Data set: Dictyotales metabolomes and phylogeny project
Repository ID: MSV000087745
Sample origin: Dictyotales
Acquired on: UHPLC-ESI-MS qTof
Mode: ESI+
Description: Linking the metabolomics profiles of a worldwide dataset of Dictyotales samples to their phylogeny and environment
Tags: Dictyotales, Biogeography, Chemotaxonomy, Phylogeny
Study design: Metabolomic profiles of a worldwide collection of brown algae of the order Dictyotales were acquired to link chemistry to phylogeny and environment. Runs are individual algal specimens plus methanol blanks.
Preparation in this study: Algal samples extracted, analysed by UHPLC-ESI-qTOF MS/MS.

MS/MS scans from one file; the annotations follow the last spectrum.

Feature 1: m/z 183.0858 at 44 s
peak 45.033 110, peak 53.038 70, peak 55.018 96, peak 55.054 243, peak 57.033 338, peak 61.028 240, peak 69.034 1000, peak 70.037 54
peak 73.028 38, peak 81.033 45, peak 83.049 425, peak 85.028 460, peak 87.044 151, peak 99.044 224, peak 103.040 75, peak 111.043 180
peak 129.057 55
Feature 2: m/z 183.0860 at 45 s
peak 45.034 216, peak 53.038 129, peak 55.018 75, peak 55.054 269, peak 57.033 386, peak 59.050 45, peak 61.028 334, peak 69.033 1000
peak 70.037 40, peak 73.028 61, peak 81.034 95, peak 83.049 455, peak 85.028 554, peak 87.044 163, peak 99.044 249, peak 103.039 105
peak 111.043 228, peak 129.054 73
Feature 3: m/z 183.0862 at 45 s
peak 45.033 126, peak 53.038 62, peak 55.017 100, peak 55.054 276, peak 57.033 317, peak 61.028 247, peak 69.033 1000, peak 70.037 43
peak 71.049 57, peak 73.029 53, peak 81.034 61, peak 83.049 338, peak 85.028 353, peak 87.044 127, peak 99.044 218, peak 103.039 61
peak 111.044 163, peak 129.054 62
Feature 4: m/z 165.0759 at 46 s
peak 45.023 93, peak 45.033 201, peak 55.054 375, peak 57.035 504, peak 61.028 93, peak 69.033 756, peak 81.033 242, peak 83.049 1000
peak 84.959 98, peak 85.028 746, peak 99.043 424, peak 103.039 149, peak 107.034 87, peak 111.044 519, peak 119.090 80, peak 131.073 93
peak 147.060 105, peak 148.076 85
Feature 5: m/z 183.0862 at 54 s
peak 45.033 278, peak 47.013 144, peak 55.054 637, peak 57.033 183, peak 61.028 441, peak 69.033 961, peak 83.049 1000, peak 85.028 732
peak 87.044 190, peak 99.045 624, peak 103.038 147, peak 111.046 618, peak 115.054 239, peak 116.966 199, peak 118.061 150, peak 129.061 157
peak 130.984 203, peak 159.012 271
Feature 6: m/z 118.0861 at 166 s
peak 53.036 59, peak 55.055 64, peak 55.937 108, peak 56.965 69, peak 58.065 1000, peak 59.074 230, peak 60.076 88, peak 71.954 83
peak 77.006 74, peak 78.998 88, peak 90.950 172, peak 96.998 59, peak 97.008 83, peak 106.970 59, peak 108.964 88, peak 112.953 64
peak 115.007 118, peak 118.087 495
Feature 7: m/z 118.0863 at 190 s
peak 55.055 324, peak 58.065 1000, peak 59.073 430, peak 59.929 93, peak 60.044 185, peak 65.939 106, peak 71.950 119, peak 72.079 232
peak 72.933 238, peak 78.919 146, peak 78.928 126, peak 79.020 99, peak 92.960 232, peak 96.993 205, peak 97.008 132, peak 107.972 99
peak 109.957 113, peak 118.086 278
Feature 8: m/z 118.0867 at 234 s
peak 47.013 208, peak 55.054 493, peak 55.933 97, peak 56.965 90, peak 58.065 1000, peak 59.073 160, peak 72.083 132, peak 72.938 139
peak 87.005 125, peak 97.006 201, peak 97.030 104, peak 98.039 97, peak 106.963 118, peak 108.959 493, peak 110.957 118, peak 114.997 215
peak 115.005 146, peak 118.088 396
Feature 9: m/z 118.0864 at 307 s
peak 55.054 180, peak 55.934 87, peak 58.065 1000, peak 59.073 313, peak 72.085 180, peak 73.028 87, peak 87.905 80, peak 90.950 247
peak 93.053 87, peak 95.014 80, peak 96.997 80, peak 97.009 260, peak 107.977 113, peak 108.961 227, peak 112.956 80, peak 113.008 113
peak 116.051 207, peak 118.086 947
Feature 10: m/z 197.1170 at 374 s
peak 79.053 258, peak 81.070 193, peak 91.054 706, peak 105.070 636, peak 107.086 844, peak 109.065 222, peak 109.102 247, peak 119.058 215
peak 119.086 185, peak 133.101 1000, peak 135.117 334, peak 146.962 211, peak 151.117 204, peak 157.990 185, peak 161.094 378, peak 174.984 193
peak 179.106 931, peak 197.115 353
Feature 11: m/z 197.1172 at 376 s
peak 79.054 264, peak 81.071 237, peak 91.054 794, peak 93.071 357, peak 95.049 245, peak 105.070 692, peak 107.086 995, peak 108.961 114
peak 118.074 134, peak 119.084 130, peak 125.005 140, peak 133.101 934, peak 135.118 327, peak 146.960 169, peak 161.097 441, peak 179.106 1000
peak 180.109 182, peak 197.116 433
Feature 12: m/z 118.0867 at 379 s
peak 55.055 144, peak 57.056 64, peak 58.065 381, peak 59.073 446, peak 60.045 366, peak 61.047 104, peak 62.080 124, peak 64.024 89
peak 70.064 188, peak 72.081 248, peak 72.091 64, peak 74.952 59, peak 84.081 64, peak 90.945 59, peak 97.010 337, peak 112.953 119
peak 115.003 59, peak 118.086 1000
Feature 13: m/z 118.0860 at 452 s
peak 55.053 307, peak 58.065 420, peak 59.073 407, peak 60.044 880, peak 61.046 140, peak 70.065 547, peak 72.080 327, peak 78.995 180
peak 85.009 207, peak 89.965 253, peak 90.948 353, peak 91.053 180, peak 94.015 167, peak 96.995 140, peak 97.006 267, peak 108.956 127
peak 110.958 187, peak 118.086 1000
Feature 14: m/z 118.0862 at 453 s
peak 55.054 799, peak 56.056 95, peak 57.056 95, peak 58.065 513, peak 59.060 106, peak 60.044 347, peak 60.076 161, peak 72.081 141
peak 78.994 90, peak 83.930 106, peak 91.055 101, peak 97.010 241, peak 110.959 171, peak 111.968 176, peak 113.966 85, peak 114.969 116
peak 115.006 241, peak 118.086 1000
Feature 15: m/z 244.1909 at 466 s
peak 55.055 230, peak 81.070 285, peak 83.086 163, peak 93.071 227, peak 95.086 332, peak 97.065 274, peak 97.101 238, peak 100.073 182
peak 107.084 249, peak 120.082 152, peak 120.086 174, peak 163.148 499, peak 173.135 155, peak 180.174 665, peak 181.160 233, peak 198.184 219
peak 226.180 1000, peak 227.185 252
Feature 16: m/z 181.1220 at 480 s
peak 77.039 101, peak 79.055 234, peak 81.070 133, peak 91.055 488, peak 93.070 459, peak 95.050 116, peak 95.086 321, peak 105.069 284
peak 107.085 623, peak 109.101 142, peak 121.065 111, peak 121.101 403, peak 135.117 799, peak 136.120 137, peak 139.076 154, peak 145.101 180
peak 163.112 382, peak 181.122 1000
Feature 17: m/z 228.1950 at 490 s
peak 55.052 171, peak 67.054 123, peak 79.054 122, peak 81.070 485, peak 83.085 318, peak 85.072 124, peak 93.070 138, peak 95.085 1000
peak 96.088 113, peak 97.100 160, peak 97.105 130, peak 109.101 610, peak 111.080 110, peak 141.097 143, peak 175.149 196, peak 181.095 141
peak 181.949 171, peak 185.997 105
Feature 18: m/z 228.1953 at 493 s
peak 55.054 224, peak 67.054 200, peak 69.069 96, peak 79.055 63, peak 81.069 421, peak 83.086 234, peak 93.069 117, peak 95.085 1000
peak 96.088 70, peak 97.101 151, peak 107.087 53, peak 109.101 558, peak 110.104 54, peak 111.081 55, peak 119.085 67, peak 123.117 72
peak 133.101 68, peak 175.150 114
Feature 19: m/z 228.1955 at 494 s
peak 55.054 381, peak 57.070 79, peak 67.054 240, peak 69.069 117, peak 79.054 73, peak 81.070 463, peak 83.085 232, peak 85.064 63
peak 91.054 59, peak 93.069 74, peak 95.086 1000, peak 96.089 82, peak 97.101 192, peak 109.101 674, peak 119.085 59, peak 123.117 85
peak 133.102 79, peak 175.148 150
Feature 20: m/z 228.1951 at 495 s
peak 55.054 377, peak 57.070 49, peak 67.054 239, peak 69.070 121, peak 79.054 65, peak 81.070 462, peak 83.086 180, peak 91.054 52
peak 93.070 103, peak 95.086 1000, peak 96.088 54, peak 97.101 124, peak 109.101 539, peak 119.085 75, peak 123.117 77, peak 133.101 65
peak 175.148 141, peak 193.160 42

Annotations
1 (183.0858): [M+H]+ of C6H14O6. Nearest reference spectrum Mannitol, OCC(O)C(O)C(O)C(O)CO; the fit is partial, so an isomer is as likely.
Peak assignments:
  111.043 C6H7O2+ loss of H8O4
  99.044 C5H7O2+ loss of CH8O4
  87.044 C4H7O2+ loss of C2H8O4
  85.028 C4H5O2+ loss of C2H10O4
  83.049 C5H7O+ loss of CH8O5
  81.033 C5H5O+ loss of CH10O5
  73.028 C3H5O2+ loss of C3H10O4
  69.034 C4H5O+ loss of C2H10O5
  61.028 C2H5O2+ loss of C4H10O4
  57.033 C3H5O+ loss of C3H10O5
  55.054 C4H7+ loss of C2H8O6
  55.018 C3H3O+ loss of C3H12O5
  53.038 C4H5+ loss of C2H10O6
2 (183.0860): Level 3: C6H14O6 | [M+H]+ | Mannitol or isomer | OCC(O)C(O)C(O)C(O)CO.
Peak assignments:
  129.054 C6H9O3+ loss of 3 H2O
  111.043 C6H7O2+ loss of H8O4
  103.039 C4H7O3+ loss of C2H8O3
  99.044 C5H7O2+ loss of CH8O4
  87.044 C4H7O2+ loss of C2H8O4
  85.028 C4H5O2+ loss of C2H10O4
  83.049 C5H7O+ loss of CH8O5
  81.034 C5H5O+ loss of CH10O5
  73.028 C3H5O2+ loss of C3H10O4
  69.033 C4H5O+ loss of C2H10O5
  61.028 C2H5O2+ loss of C4H10O4
  59.050 C3H7O+ loss of C3H8O5
  57.033 C3H5O+ loss of C3H10O5
  55.054 C4H7+ loss of C2H8O6
  55.018 C3H3O+ loss of C3H12O5
  53.038 C4H5+ loss of C2H10O6
3 (183.0862): Tentative: Mannitol (C6H14O6, [M+H]+), OCC(O)C(O)C(O)C(O)CO, or a close isomer.
Peak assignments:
  129.054 C6H9O3+ loss of 3 H2O
  111.044 C6H7O2+ loss of H8O4
  103.039 C4H7O3+ loss of C2H8O3
  99.044 C5H7O2+ loss of CH8O4
  87.044 C4H7O2+ loss of C2H8O4
  85.028 C4H5O2+ loss of C2H10O4
  83.049 C5H7O+ loss of CH8O5
  81.034 C5H5O+ loss of CH10O5
  73.029 C3H5O2+ loss of C3H10O4
  71.049 C4H7O+ loss of C2H8O5
  69.033 C4H5O+ loss of C2H10O5
  61.028 C2H5O2+ loss of C4H10O4
  57.033 C3H5O+ loss of C3H10O5
  55.054 C4H7+ loss of C2H8O6
  55.017 C3H3O+ loss of C3H12O5
  53.038 C4H5+ loss of C2H10O6
4 (165.0759): Composition C6H13O5+; not identified further.
Peak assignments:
  111.044 C6H7O2+ loss of 3 H2O
  107.034 C3H7O4+ loss of C3H6O
  103.039 C4H7O3+ loss of C2H6O2
  99.043 C5H7O2+ loss of CH6O3
  85.028 C4H5O2+ loss of C2H8O3
  83.049 C5H7O+ loss of CH6O4
  81.033 C5H5O+ loss of CH8O4
  69.033 C4H5O+ loss of C2H8O4
  61.028 C2H5O2+ loss of C4H8O3
  55.054 C4H7+ loss of C2H6O5
  45.033 C2H5O+ loss of C4H8O4
Structure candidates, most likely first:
  Mannitol, OCC(O)C(O)C(O)C(O)CO as [M+H-H2O]+: 0.30
  1,5-anhydro-glucitol, OCC1OCC(O)C(O)C1O as [M+H]+: 0.08
  2-(hydroxymethyl)pentane-1,2,3,4,5-pentol, OCC(O)C(O)C(O)(CO)CO as [M+H-H2O]+: 0.04
  OCC(O)C(O)C(O)CC(O)O as [M+H-H2O]+ (in silico): 0.03
  not listed: 0.55
5 (183.0862): Tentative: Mannitol (C6H14O6, [M+H]+), OCC(O)C(O)C(O)C(O)CO, or a close isomer.
Peak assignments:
  99.045 C5H7O2+ loss of CH8O4
  87.044 C4H7O2+ loss of C2H8O4
  85.028 C4H5O2+ loss of C2H10O4
  83.049 C5H7O+ loss of CH8O5
  69.033 C4H5O+ loss of C2H10O5
  61.028 C2H5O2+ loss of C4H10O4
  57.033 C3H5O+ loss of C3H10O5
  55.054 C4H7+ loss of C2H8O6
6 (118.0861): Composition C5H12NO2+; not identified further. Class: Carboxylic acids and derivatives. (p = 1.00).
Peak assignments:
  118.087 precursor
  58.065 C3H8N+ loss of C2H4O2
  55.055 C4H7+ loss of CH5NO2
7 (118.0863): Composition C5H12NO2+; not identified further. Class: Carboxylic acids and derivatives. (p = 1.00).
Peak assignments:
  118.086 precursor
  60.044 C2H6NO+ loss of C3H6O
  58.065 C3H8N+ loss of C2H4O2
  55.055 C4H7+ loss of CH5NO2
8 (118.0867): Composition C5H12NO2+; not identified further.
Peak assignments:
  58.065 C3H8N+ loss of C2H4O2
  55.054 C4H7+ loss of CH5NO2
  47.013 CH3O2+ loss of C4H9N
9 (118.0864): Composition C5H12NO2+; not identified further.
Peak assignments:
  118.086 precursor
  73.028 C3H5O2+ loss of C2H7N
  58.065 C3H8N+ loss of C2H4O2
  55.054 C4H7+ loss of CH5NO2
10 (197.1170): The ion is best explained as C11H17O3+.
Peak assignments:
  197.115 precursor
  179.106 C11H15O2+ loss of H2O
  135.117 C10H15+ loss of CH2O3
  133.101 C10H13+ loss of CH2O2 + H2O
  119.086 C9H11+ loss of C2H6O3
  109.102 C8H13+ loss of C3H4O3
  109.065 C7H9O+ loss of C4H8O2
  107.086 C8H11+ loss of C3H6O3
  105.070 C8H9+ loss of C3H8O3
  91.054 C7H7+ loss of C4H10O3
  81.070 C6H9+ loss of C5H8O3
  79.053 C6H7+ loss of C5H10O3
11 (197.1172): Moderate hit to Loliolide, O=C1C=C2C(C)(C)CC(O)CC2(C)O1; C11H16O3 as [M+H]+. The formula is firmer than the structure.
Peak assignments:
  197.116 precursor
  179.106 C11H15O2+ loss of H2O
  161.097 C11H13O+ loss of 2 H2O
  133.101 C10H13+ loss of CH2O2 + H2O
  107.086 C8H11+ loss of C3H6O3
  105.070 C8H9+ loss of C3H8O3
  95.049 C6H7O+ loss of C5H10O2
  93.071 C7H9+ loss of C4H8O3
  91.054 C7H7+ loss of C4H10O3
  79.054 C6H7+ loss of C5H10O3
12 (118.0867): Composition C5H12NO2+; not identified further. (p = 0.96).
Peak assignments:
  118.086 precursor
  72.081 C4H10N+ loss of CH2O2
  70.064 C4H8N+ loss of CH4O2
  60.045 C2H6NO+ loss of C3H6O
  58.065 C3H8N+ loss of C2H4O2
  55.055 C4H7+ loss of CH5NO2
13 (118.0860): Composition C5H12NO2+; not identified further.
Peak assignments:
  118.086 precursor
  72.080 C4H10N+ loss of CH2O2
  70.065 C4H8N+ loss of CH4O2
  60.044 C2H6NO+ loss of C3H6O
  58.065 C3H8N+ loss of C2H4O2
  55.053 C4H7+ loss of CH5NO2
14 (118.0862): Composition C5H12NO2+; not identified further.
Peak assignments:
  118.086 precursor
  72.081 C4H10N+ loss of CH2O2
  60.044 C2H6NO+ loss of C3H6O
  58.065 C3H8N+ loss of C2H4O2
  55.054 C4H7+ loss of CH5NO2
15 (244.1909): Likely formula C13H25NO3 ([M+H]+, ion C13H26NO3+). Class: Fatty Acyls.
Peak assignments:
  226.180 C13H24NO2+ loss of H2O
  198.184 C12H24NO+ loss of CH2O2
  180.174 C12H22N+ loss of CH2O2 + H2O
  163.148 C12H19+ loss of CH7NO3
  97.101 C7H13+ loss of C6H13NO3
  97.065 C6H9O+ loss of C7H17NO2
  95.086 C7H11+ loss of C6H15NO3
  93.071 C7H9+ loss of C6H17NO3
  83.086 C6H11+ loss of C7H15NO3
  81.070 C6H9+ loss of C7H17NO3
  55.055 C4H7+ loss of C9H19NO3
Structure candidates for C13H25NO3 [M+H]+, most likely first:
  13-amino-13-oxotridecanoic acid, NC(=O)CCCCCCCCCCCC(=O)O (in silico): 0.21
  not listed: 0.79
16 (181.1220): Composition C11H17O2+; not identified further. (p = 1.00).
Peak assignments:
  181.122 precursor
  163.112 C11H15O+ loss of H2O
  145.101 C11H13+ loss of 2 H2O
  139.076 C8H11O2+ loss of C3H6
  135.117 C10H15+ loss of CH2O2
  121.101 C9H13+ loss of C2H4O2
  121.065 C8H9O+ loss of C3H8O
  109.101 C8H13+ loss of C3H4O2
  107.085 C8H11+ loss of C3H6O2
  105.069 C8H9+ loss of C3H8O2
  95.086 C7H11+ loss of C4H6O2
  95.050 C6H7O+ loss of C5H10O
  93.070 C7H9+ loss of C4H8O2
  91.055 C7H7+ loss of C4H10O2
  81.070 C6H9+ loss of C5H8O2
  79.055 C6H7+ loss of C5H10O2
  77.039 C6H5+ loss of C5H12O2
17 (228.1950): Composition C13H26NO2+; not identified further.
Peak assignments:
  175.149 C13H19+ loss of 2 H2O + NH3
  111.080 C7H11O+ loss of C6H15NO
  109.101 C8H13+ loss of C5H13NO2
  95.085 C7H11+ loss of C6H15NO2
  93.070 C7H9+ loss of C6H17NO2
  83.085 C6H11+ loss of C7H15NO2
  81.070 C6H9+ loss of C7H17NO2
  79.054 C6H7+ loss of C7H19NO2
  67.054 C5H7+ loss of C8H19NO2
18 (228.1953): Composition C13H26NO2+; not identified further.
Peak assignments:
  133.101 C10H13+ loss of C3H13NO2
  123.117 C9H15+ loss of C4H11NO2
  119.085 C9H11+ loss of C4H15NO2
  111.081 C7H11O+ loss of C6H15NO
  109.101 C8H13+ loss of C5H13NO2
  97.101 C7H13+ loss of C6H13NO2
  95.085 C7H11+ loss of C6H15NO2
  93.069 C7H9+ loss of C6H17NO2
  83.086 C6H11+ loss of C7H15NO2
  81.069 C6H9+ loss of C7H17NO2
  79.055 C6H7+ loss of C7H19NO2
  69.069 C5H9+ loss of C8H17NO2
  67.054 C5H7+ loss of C8H19NO2
  55.054 C4H7+ loss of C9H19NO2
19 (228.1955): Composition C13H26NO2+; not identified further. (p = 1.00).
Peak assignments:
  175.148 C13H19+ loss of 2 H2O + NH3
  123.117 C9H15+ loss of C4H11NO2
  119.085 C9H11+ loss of C4H15NO2
  109.101 C8H13+ loss of C5H13NO2
  97.101 C7H13+ loss of C6H13NO2
  95.086 C7H11+ loss of C6H15NO2
  93.069 C7H9+ loss of C6H17NO2
  91.054 C7H7+ loss of C6H19NO2
  85.064 C5H9O+ loss of C8H17NO
  83.085 C6H11+ loss of C7H15NO2
  81.070 C6H9+ loss of C7H17NO2
  79.054 C6H7+ loss of C7H19NO2
  69.069 C5H9+ loss of C8H17NO2
  67.054 C5H7+ loss of C8H19NO2
  57.070 C4H9+ loss of C9H17NO2
  55.054 C4H7+ loss of C9H19NO2
20 (228.1951): Composition C13H26NO2+; not identified further. (p = 1.00).
Peak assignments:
  175.148 C13H19+ loss of 2 H2O + NH3
  133.101 C10H13+ loss of C3H13NO2
  123.117 C9H15+ loss of C4H11NO2
  119.085 C9H11+ loss of C4H15NO2
  109.101 C8H13+ loss of C5H13NO2
  97.101 C7H13+ loss of C6H13NO2
  95.086 C7H11+ loss of C6H15NO2
  93.070 C7H9+ loss of C6H17NO2
  91.054 C7H7+ loss of C6H19NO2
  83.086 C6H11+ loss of C7H15NO2
  81.070 C6H9+ loss of C7H17NO2
  79.054 C6H7+ loss of C7H19NO2
  69.070 C5H9+ loss of C8H17NO2
  67.054 C5H7+ loss of C8H19NO2
  57.070 C4H9+ loss of C9H17NO2
  55.054 C4H7+ loss of C9H19NO2
